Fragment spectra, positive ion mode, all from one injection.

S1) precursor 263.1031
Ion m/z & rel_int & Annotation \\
130.065 & 12 & C9H8N+ \\
132.044 & 3 &  \\
157.076 & 100 & C10H9N2+ \\
158.060 & 17 & C10H8NO+ \\
175.087 & 56 & C10H11N2O+ \\
199.087 & 3 &  \\
203.082 & 24 & C11H11N2O2+ \\
217.098 & 7 & C12H13N2O2+ \\
221.092 & 26 & C11H13N2O3+ \\
245.092 & 11 & C13H13N2O3+ \\
263.103 & 4 & C13H15N2O4+ precursor \\
-> Likely formula C13H14N2O4 ([M+H]+, ion C13H15N2O4+). Class: Indoles and derivatives. Retention 5.7 min.
Possible structures for C13H14N2O4 [M+H]+ (probability): 0.40 CC(=O)N1C(C(=O)O)CC2(O)c3ccccc3NC12 | 0.16 2-acetamido-3-(2-oxo-1,3-dihydroindol-3-yl)propanoic acid, CC(=O)NC(CC1C(=O)Nc2ccccc21)C(=O)O | 0.44 none of these

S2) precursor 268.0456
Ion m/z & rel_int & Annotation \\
149.023 & 3 & C8H5O3+ \\
150.019 & 2 & C7H4NO3+ \\
150.056 & 1 & C8H8NO2+ \\
167.034 & 2 & C8H7O4+ \\
168.029 & 3 & C7H6NO4+ \\
194.045 & 2 & C9H8NO4+ \\
204.030 & 12 & C10H6NO4+ \\
206.045 & 4 & C10H8NO4+ \\
222.040 & 7 & C10H8NO5+ \\
222.113 & 1 &  \\
224.055 & 5 & C10H10NO5+ \\
232.025 & 11 & C11H6NO5+ \\
250.035 & 22 & C11H8NO6+ \\
268.045 & 100 & C11H10NO7+ precursor \\
-> Likely formula C11H9NO7 ([M+H]+, ion C11H10NO7+). Retention 5.8 min.
Possible structures for C11H9NO7 [M+H]+ (probability): 0.07 O=C1NC(C(=O)O)c2oc(C=CCO)c(O)c(=O)c21 (in silico) | 0.04 O=C(O)C=Cc1oc2c(c(=O)c1O)C(=O)NC2CO (in silico) | 0.89 none of these

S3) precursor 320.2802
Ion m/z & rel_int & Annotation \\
98.060 & 7 &  \\
109.102 & 6 & C8H13+ \\
119.086 & 6 & C9H11+ \\
123.117 & 10 & C9H15+ \\
127.112 & 6 & C8H15O+ \\
130.050 & 5 &  \\
133.101 & 18 & C10H13+ \\
135.117 & 55 & C10H15+ \\
143.107 & 21 & C8H15O2+ \\
156.066 & 7 &  \\
161.133 & 38 & C12H17+ \\
203.180 & 100 & C15H23+ \\
221.190 & 76 & C15H25O+ \\
239.201 & 25 & C15H27O2+ \\
-> Tentative composition C17H38NO4+. Retention 6.0 min.

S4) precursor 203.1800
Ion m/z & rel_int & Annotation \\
84.960 & 22 &  \\
95.086 & 7 & C7H11+ \\
105.070 & 5 & C8H9+ \\
119.086 & 43 & C9H11+ \\
121.102 & 6 & C9H13+ \\
133.101 & 35 & C10H13+ \\
138.070 & 3 &  \\
141.921 & 3 &  \\
143.997 & 6 &  \\
145.101 & 4 & C11H13+ \\
147.117 & 23 & C11H15+ \\
161.133 & 36 & C12H17+ \\
162.007 & 26 &  \\
203.180 & 100 & C15H23+ precursor \\
-> Composition C15H23+; not identified further. Retention 6.0 min.
Possible structures for C15H24O [M+H-H2O]+ (probability): 0.09 CC(C)C1=CC2=C(CCC2(C)O)C(C)CC1 | 0.03 CC1CCC=C2C(O)CC3C(C3(C)C)C21C | 0.88 none of these

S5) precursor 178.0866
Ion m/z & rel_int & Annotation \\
88.022 & 4 &  \\
118.065 & 7 & C8H8N+ \\
119.049 & 7 & C8H7O+ \\
132.045 & 8 & C8H6NO+ \\
132.081 & 20 & C9H10N+ \\
136.076 & 6 & C8H10NO+ \\
142.066 & 3 &  \\
160.076 & 100 & C10H10NO+ \\
178.086 & 16 & C10H12NO2+ precursor \\
-> Likely formula C10H11NO2 ([M+H]+, ion C10H12NO2+). Retention 6.0 min.
Possible structures for C10H11NO2 [M+H]+ (probability): 0.09 3-(2-hydroxyethyl)-1,3-dihydroindol-2-one, O=C1Nc2ccccc2C1CCO | 0.08 3-hydroxy-1,3,4,5-tetrahydro-1-benzazepin-2-one, O=C1Nc2ccccc2CCC1O | 0.04 3a-Hydroxyfuroindoline, OC12CCOC1Nc1ccccc12 | 0.03 CC1c2ccccc2NC(=O)C1O (in silico) | 0.76 none of these

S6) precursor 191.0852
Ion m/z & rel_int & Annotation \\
78.038 & 11 & C2H8NS+ \\
102.037 & 16 & C4H8NS+ \\
103.021 & 58 & C4H7OS+ \\
105.963 & 4 &  \\
114.055 & 100 & C5H8NO2+ \\
120.048 & 64 & C4H10NOS+ \\
131.064 & 14 & C5H11N2S+ \\
132.048 & 18 & C5H10NOS+ \\
139.983 & 4 &  \\
149.043 & 4 &  \\
149.074 & 48 & C5H13N2OS+ \\
167.977 & 7 &  \\
174.058 & 21 & C7H12NO2S+ \\
191.085 & 44 & C7H15N2O2S+ precursor \\
-> Composition C7H15N2O2S+; not identified further. Class: Carboxylic acids and derivatives. Retention 6.0 min.

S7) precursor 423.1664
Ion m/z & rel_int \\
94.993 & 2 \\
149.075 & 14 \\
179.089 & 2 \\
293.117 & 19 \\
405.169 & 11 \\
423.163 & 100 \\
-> Unassigned. Retention 6.1 min.

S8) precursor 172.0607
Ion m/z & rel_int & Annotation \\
80.013 & 28 & C4H2NO+ \\
85.029 & 11 & C4H5O2+ \\
89.940 & 4 &  \\
98.024 & 7 & C4H4NO2+ \\
112.039 & 100 & C5H6NO2+ \\
113.023 & 10 & C5H5O3+ \\
126.055 & 6 & C6H8NO2+ \\
130.967 & 11 &  \\
131.034 & 26 & C5H7O4+ \\
140.034 & 26 & C6H6NO3+ \\
144.066 & 16 & C6H10NO3+ \\
148.977 & 22 &  \\
158.045 & 14 & C6H8NO4+ \\
172.061 & 12 & C7H10NO4+ precursor \\
-> Composition C7H10NO4+; not identified further. Class: Carboxylic acids and derivatives. Retention 6.3 min.

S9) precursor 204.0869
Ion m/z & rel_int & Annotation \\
80.013 & 15 & C4H2NO+ \\
85.029 & 17 & C4H5O2+ \\
98.024 & 7 & C4H4NO2+ \\
112.039 & 100 & C5H6NO2+ \\
113.023 & 9 & C5H5O3+ \\
126.019 & 3 &  \\
126.055 & 4 & C6H8NO2+ \\
131.034 & 17 & C5H7O4+ \\
139.982 & 2 &  \\
140.034 & 38 & C6H6NO3+ \\
144.066 & 37 & C6H10NO3+ \\
158.045 & 18 & C6H8NO4+ \\
172.061 & 45 & C7H10NO4+ \\
-> Composition C8H14NO5+; not identified further. Retention 6.3 min.

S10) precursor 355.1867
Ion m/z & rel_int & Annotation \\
86.097 & 10 & C5H12N+ \\
97.028 & 17 & C5H5O2+ \\
139.087 & 9 & C7H11N2O+ \\
167.081 & 7 & C8H11N2O2+ \\
194.118 & 48 & C11H16NO2+ \\
211.145 & 88 & C11H19N2O2+ \\
212.129 & 44 & C11H18NO3+ \\
221.129 & 8 & C12H17N2O2+ \\
223.145 & 8 & C12H19N2O2+ \\
253.141 & 6 & C9H21N2O6+ \\
309.181 & 70 & C16H25N2O4+ \\
319.166 & 90 & C17H23N2O4+ \\
337.177 & 8 & C17H25N2O5+ \\
355.186 & 100 & C17H27N2O6+ precursor \\
-> Likely formula C17H26N2O6 ([M+H]+, ion C17H27N2O6+). Retention 6.3 min.
Possible structures for C17H26N2O6 [M+H]+ (probability): 0.27 CC(C)CC1C(=O)N2CCCC2C2(O)OC(C(=O)O)(C(C)C)C(=O)N12 | 0.73 none of these

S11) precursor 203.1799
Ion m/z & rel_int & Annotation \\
84.960 & 20 &  \\
95.086 & 4 & C7H11+ \\
105.070 & 4 & C8H9+ \\
109.101 & 4 & C8H13+ \\
119.086 & 37 & C9H11+ \\
121.101 & 3 & C9H13+ \\
133.101 & 31 & C10H13+ \\
143.997 & 4 &  \\
145.101 & 4 & C11H13+ \\
147.117 & 18 & C11H15+ \\
160.125 & 4 & C12H16+• \\
161.133 & 29 & C12H17+ \\
162.008 & 22 &  \\
203.180 & 100 & C15H23+ precursor \\
-> Composition C15H23+; not identified further. Retention 6.5 min.

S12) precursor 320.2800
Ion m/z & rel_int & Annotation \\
99.080 & 3 &  \\
107.086 & 10 & C8H11+ \\
109.102 & 2 &  \\
119.086 & 11 & C9H11+ \\
123.117 & 13 & C9H15+ \\
125.096 & 10 & C8H13O+ \\
127.112 & 4 & C8H15O+ \\
133.101 & 17 & C10H13+ \\
135.117 & 46 & C10H15+ \\
143.107 & 100 & C8H15O2+ \\
161.133 & 43 & C12H17+ \\
203.180 & 85 & C15H23+ \\
221.190 & 43 & C15H25O+ \\
239.201 & 13 & C15H27O2+ \\
-> Tentative composition C17H38NO4+. Retention 6.5 min.

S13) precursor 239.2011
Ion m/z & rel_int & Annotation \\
93.070 & 7 & C7H9+ \\
95.085 & 9 & C7H11+ \\
99.081 & 8 & C6H11O+ \\
107.086 & 19 & C8H11+ \\
109.101 & 12 & C8H13+ \\
119.086 & 23 & C9H11+ \\
123.117 & 22 & C9H15+ \\
133.101 & 29 &  \\
135.117 & 100 & C10H15+ \\
143.107 & 5 & C8H15O2+ \\
147.117 & 10 &  \\
161.133 & 30 & C12H17+ \\
203.180 & 66 & C15H23+ \\
221.190 & 10 & C15H25O+ \\
-> Composition C15H27O2+; not identified further. Retention 6.5 min.

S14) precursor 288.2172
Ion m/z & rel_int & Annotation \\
107.086 & 6 & C8H11+ \\
119.086 & 7 & C9H11+ \\
133.102 & 9 & C10H13+ \\
147.117 & 5 & C11H15+ \\
157.102 & 8 & C12H13+ \\
159.117 & 9 & C12H15+ \\
173.133 & 10 & C13H17+ \\
175.148 & 5 & C13H19+ \\
189.164 & 15 & C14H21+ \\
195.138 & 5 & C12H19O2+ \\
199.148 & 13 & C15H19+ \\
217.159 & 26 & C15H21O+ \\
235.169 & 21 & C15H23O2+ \\
253.180 & 100 & C15H25O3+ \\
-> Likely formula C15H26O4 ([M+NH4]+, ion C15H30NO4+). Class: Prenol lipids. Retention 6.6 min.

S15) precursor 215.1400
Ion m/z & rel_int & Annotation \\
95.086 & 2 & C7H11+ \\
109.101 & 3 & C8H13+ \\
154.123 & 2 & C9H16NO+ \\
179.118 & 20 & C10H15N2O+ \\
197.129 & 100 & C10H17N2O2+ \\
215.140 & 10 & C10H19N2O3+ precursor \\
-> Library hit: Dethiobiotin; C10H18N2O3; [M+H]+; CC1NC(=O)NC1CCCCCC(=O)O. Class: Lipids and lipid-like molecules / Fatty Acyls. Retention 6.8 min.

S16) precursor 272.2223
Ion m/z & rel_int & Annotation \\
95.086 & 21 & C7H11+ \\
109.101 & 14 & C8H13+ \\
119.086 & 15 & C9H11+ \\
121.101 & 12 & C9H13+ \\
145.101 & 19 & C11H13+ \\
159.117 & 22 & C12H15+ \\
161.133 & 12 & C12H17+ \\
175.148 & 37 & C13H19+ \\
177.164 & 14 & C13H21+ \\
191.180 & 16 &  \\
201.164 & 72 & C15H21+ \\
219.175 & 100 & C15H23O+ \\
237.185 & 71 & C15H25O2+ \\
272.223 & 24 & C15H30NO3+ precursor \\
-> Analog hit: a known compound | CC(C)(O)C1CC=C(CCO)C(O)C1 | [M+NH4]+ | delta +54.0470 | +C4H6. So [M+NH4]+ of C15H26O3. The scaffold is a hypothesis. Retention 6.9 min.

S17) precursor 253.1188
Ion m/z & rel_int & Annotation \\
135.117 & 3 &  \\
147.092 & 3 &  \\
161.108 & 5 & C10H13N2+ \\
175.087 & 3 &  \\
193.097 & 3 &  \\
199.148 & 3 &  \\
207.113 & 11 & C11H15N2O2+ \\
217.097 & 8 & C12H13N2O2+ \\
217.159 & 3 &  \\
235.108 & 100 & C12H15N2O3+ \\
253.118 & 42 & C12H17N2O4+ precursor \\
-> Likely formula C12H16N2O4 ([M+H]+, ion C12H17N2O4+). Retention 6.9 min.
Possible structures for C12H16N2O4 [M+H]+ (probability): 0.17 3-ethyl-2,5-pyrazinedipropanoic acid, CCc1nc(CCC(=O)O)cnc1CCC(=O)O | 0.13 Cc1nc(CCC(=O)O)c(C)nc1CCC(=O)O | 0.05 OCC1Cc2nc3c(nc2CO1)C(CO)OCC3 | 0.65 none of these

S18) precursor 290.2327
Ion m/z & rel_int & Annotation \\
95.086 & 13 & C7H11+ \\
107.086 & 18 & C8H11+ \\
109.101 & 16 & C8H13+ \\
125.096 & 17 & C8H13O+ \\
127.112 & 33 & C8H15O+ \\
133.101 & 17 & C10H13+ \\
145.101 & 43 & C11H13+ \\
147.117 & 15 & C11H15+ \\
151.112 & 100 & C10H15O+ \\
159.117 & 14 & C12H15+ \\
191.179 & 14 & C14H23+ \\
201.164 & 36 & C15H21+ \\
219.175 & 97 & C15H23O+ \\
237.185 & 92 & C15H25O2+ \\
-> Likely formula C15H28O4 ([M+NH4]+, ion C15H32NO4+). Retention 6.9 min.

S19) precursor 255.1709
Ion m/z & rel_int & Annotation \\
97.065 & 2 &  \\
112.112 & 2 &  \\
130.123 & 100 & C7H16NO+ \\
140.107 & 5 & C8H14NO+ \\
145.101 & 2 &  \\
151.112 & 2 &  \\
166.111 & 2 &  \\
166.123 & 7 & C10H16NO+ \\
209.165 & 14 & C12H21N2O+ \\
219.176 & 2 &  \\
227.176 & 4 &  \\
237.161 & 27 & C13H21N2O2+ \\
237.183 & 3 &  \\
255.171 & 68 & C13H23N2O3+ precursor \\
-> Likely formula C13H22N2O3 ([M+H]+, ion C13H23N2O3+). Class: Carboxylic acids and derivatives. Retention 6.9 min.

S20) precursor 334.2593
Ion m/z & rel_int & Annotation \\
95.086 & 17 & C7H11+ \\
99.081 & 4 &  \\
123.080 & 16 & C8H11O+ \\
141.091 & 31 & C8H13O2+ \\
159.102 & 100 & C8H15O3+ \\
217.159 & 8 & C15H21O+ \\
235.169 & 19 & C15H23O2+ \\
253.180 & 15 & C15H25O3+ \\
271.190 & 4 & C15H27O4+ \\
285.230 & 3 &  \\
293.172 & 45 &  \\
305.941 & 3 &  \\
-> Composition C17H36NO5+; not identified further. Retention 7.1 min.

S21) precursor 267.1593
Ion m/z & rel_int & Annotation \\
81.070 & 10 & C6H9+ \\
93.070 & 6 & C7H9+ \\
109.065 & 13 & C7H9O+ \\
123.081 & 14 & C8H11O+ \\
133.101 & 5 & C10H13+ \\
139.076 & 6 & C8H11O2+ \\
157.101 & 5 & C12H13+ \\
171.117 & 5 & C13H15+ \\
175.112 & 24 & C12H15O+ \\
201.127 & 5 & C14H17O+ \\
219.138 & 5 & C14H19O2+ \\
231.138 & 7 & C15H19O2+ \\
249.148 & 15 & C15H21O3+ \\
267.159 & 100 & C15H23O4+ precursor \\
-> Likely formula C15H22O4 ([M+H]+, ion C15H23O4+). Retention 7.2 min.

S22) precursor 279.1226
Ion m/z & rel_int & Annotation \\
80.948 & 42 &  \\
97.065 & 37 & C6H9O+ \\
109.065 & 67 & C7H9O+ \\
125.060 & 45 & C7H9O2+ \\
127.076 & 83 & C7H11O2+ \\
137.060 & 100 & C8H9O2+ \\
149.023 & 29 & C8H5O3+ \\
175.075 & 78 & C11H11O2+ \\
203.107 & 30 & C13H15O2+ \\
219.102 & 46 & C13H15O3+ \\
231.102 & 41 & C14H15O3+ \\
249.113 & 31 & C14H17O4+ \\
261.113 & 28 & C15H17O4+ \\
279.124 & 70 & C15H19O5+ precursor \\
-> Composition C15H19O5+; not identified further. Retention 7.2 min.

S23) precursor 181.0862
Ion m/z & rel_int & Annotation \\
79.055 & 9 & C6H7+ \\
81.070 & 13 & C6H9+ \\
91.054 & 24 & C7H7+ \\
93.070 & 8 & C7H9+ \\
99.044 & 10 & C5H7O2+ \\
105.070 & 5 & C8H9+ \\
107.086 & 42 & C8H11+ \\
109.065 & 58 & C7H9O+ \\
117.070 & 5 & C9H9+ \\
135.081 & 23 & C9H11O+ \\
137.060 & 88 & C8H9O2+ \\
140.068 & 15 &  \\
163.076 & 12 & C10H11O2+ \\
181.086 & 100 & C10H13O3+ precursor \\
-> Composition C10H13O3+; not identified further. Retention 7.2 min.

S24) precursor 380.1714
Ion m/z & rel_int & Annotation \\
108.081 & 13 & C7H10N+ \\
124.076 & 9 & C7H10NO+ \\
126.091 & 4 & C7H12NO+ \\
150.092 & 3 & C9H12NO+ \\
171.080 & 3 & C12H11O+ \\
185.097 & 4 & C13H13O+ \\
203.107 & 9 & C13H15O2+ \\
213.092 & 14 & C14H13O2+ \\
230.118 & 10 & C14H16NO2+ \\
231.102 & 32 & C14H15O3+ \\
248.128 & 9 & C14H18NO3+ \\
290.139 & 4 & C16H20NO4+ \\
350.161 & 3 & C18H24NO6+ \\
380.171 & 100 & C19H26NO7+ precursor \\
-> Composition C19H26NO7+; not identified further. Retention 7.2 min.

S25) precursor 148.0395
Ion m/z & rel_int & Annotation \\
88.953 & 16 &  \\
92.050 & 11 & C6H6N+ \\
95.049 & 3 &  \\
97.008 & 2 &  \\
106.963 & 4 &  \\
120.024 & 2 &  \\
120.045 & 35 & C7H6NO+ \\
125.909 & 2 &  \\
130.029 & 9 &  \\
148.039 & 100 & C8H6NO2+ precursor \\
-> Likely formula C8H5NO2 ([M+H]+, ion C8H6NO2+). Retention 7.3 min.
Possible structures for C8H5NO2 [M+H]+ (probability): 0.38 Isatin, O=C1C(O)=Nc2ccccc21 | 0.62 none of these

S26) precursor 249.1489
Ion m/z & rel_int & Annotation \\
79.054 & 4 & C6H7+ \\
81.070 & 4 & C6H9+ \\
95.086 & 4 &  \\
97.065 & 14 & C6H9O+ \\
109.065 & 16 & C7H9O+ \\
123.081 & 26 & C8H11O+ \\
124.089 & 4 &  \\
125.060 & 100 & C7H9O2+ \\
125.096 & 42 & C8H13O+ \\
185.133 & 4 & C14H17+ \\
203.145 & 3 &  \\
217.062 & 24 &  \\
231.138 & 9 & C15H19O2+ \\
249.148 & 49 & C15H21O3+ precursor \\
-> Composition C15H21O3+; not identified further. Class: Organooxygen compounds. Retention 7.5 min.

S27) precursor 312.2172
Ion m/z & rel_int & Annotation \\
81.070 & 2 &  \\
97.065 & 2 &  \\
109.065 & 9 & C7H9O+ \\
123.081 & 8 & C8H11O+ \\
125.060 & 50 & C7H9O2+ \\
125.096 & 50 & C8H13O+ \\
171.118 & 2 &  \\
231.139 & 11 & C15H19O2+ \\
249.149 & 100 & C15H21O3+ \\
267.160 & 14 & C15H23O4+ \\
294.175 & 3 &  \\
-> Composition C17H30NO4+; not identified further. Retention 7.5 min.

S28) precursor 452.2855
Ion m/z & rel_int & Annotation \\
107.086 & 6 & C8H11+ \\
125.096 & 22 & C8H13O+ \\
127.112 & 3 &  \\
133.101 & 6 & C10H13+ \\
135.117 & 3 &  \\
143.107 & 100 & C8H15O2+ \\
159.116 & 10 & C12H15+ \\
161.133 & 6 & C12H17+ \\
201.164 & 7 & C15H21+ \\
219.175 & 18 & C15H23O+ \\
237.185 & 20 & C15H25O2+ \\
255.194 & 4 &  \\
-> Likely formula C21H38O9 ([M+NH4]+, ion C21H42NO9+). Retention 7.8 min.

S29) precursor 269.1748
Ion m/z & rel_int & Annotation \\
81.070 & 25 & C6H9+ \\
83.049 & 13 & C5H7O+ \\
93.070 & 16 & C7H9+ \\
95.086 & 15 & C7H11+ \\
105.070 & 14 & C8H9+ \\
107.086 & 34 & C8H11+ \\
109.065 & 30 & C7H9O+ \\
137.096 & 15 & C9H13O+ \\
143.070 & 100 & C7H11O3+ \\
145.102 & 13 & C11H13+ \\
197.133 & 14 & C15H17+ \\
215.144 & 15 & C15H19O+ \\
233.154 & 23 & C15H21O2+ \\
251.165 & 17 & C15H23O3+ \\
-> Composition C15H25O4+; not identified further. Retention 8.0 min.

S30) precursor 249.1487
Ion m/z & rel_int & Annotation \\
95.049 & 15 & C6H7O+ \\
95.086 & 16 & C7H11+ \\
97.065 & 12 & C6H9O+ \\
123.081 & 32 & C8H11O+ \\
125.096 & 33 & C8H13O+ \\
137.096 & 72 & C9H13O+ \\
173.132 & 19 & C13H17+ \\
189.128 & 11 & C13H17O+ \\
201.127 & 12 & C14H17O+ \\
203.143 & 9 & C14H19O+ \\
213.127 & 15 & C15H17O+ \\
219.138 & 100 & C14H19O2+ \\
231.138 & 40 & C15H19O2+ \\
249.149 & 19 & C15H21O3+ precursor \\
-> Composition C15H21O3+; not identified further. Retention 8.0 min.

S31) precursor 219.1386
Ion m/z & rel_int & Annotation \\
95.049 & 17 & C6H7O+ \\
97.065 & 4 & C6H9O+ \\
105.070 & 5 & C8H9+ \\
107.085 & 6 & C8H11+ \\
123.081 & 18 & C8H11O+ \\
125.096 & 31 & C8H13O+ \\
133.101 & 15 & C10H13+ \\
137.096 & 100 & C9H13O+ \\
159.066 & 5 &  \\
159.117 & 15 & C12H15+ \\
173.133 & 17 & C13H17+ \\
201.127 & 7 & C14H17O+ \\
201.164 & 15 &  \\
219.139 & 21 & C14H19O2+ precursor \\
-> Composition C14H19O2+; not identified further. Retention 8.0 min.

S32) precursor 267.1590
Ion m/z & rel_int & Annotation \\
81.070 & 3 & C6H9+ \\
93.070 & 5 & C7H9+ \\
95.086 & 7 & C7H11+ \\
109.065 & 8 & C7H9O+ \\
111.080 & 7 & C7H11O+ \\
113.060 & 11 & C6H9O2+ \\
119.086 & 2 & C9H11+ \\
121.065 & 6 & C8H9O+ \\
137.096 & 5 & C9H13O+ \\
139.075 & 5 & C8H11O2+ \\
223.087 & 7 &  \\
231.139 & 3 & C15H19O2+ \\
249.150 & 11 & C15H21O3+ \\
267.159 & 100 & C15H23O4+ precursor \\
-> Composition C15H23O4+; not identified further. Retention 8.0 min.

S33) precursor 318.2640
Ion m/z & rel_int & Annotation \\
125.096 & 19 & C8H13O+ \\
133.102 & 4 & C10H13+ \\
139.861 & 3 &  \\
143.107 & 100 & C8H15O2+ \\
159.116 & 6 & C12H15+ \\
219.175 & 18 & C15H23O+ \\
237.185 & 17 & C15H25O2+ \\
277.176 & 12 &  \\
-> Tentative composition C17H36NO4+. Retention 8.1 min.

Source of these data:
Source: Fusarium culmorum
Mass spectrometer: Q-Exactive
Preparation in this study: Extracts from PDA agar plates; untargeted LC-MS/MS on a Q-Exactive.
Treatment: monoculture
Medium: PDA agar
Title: Fusarium - Serratia Interaction
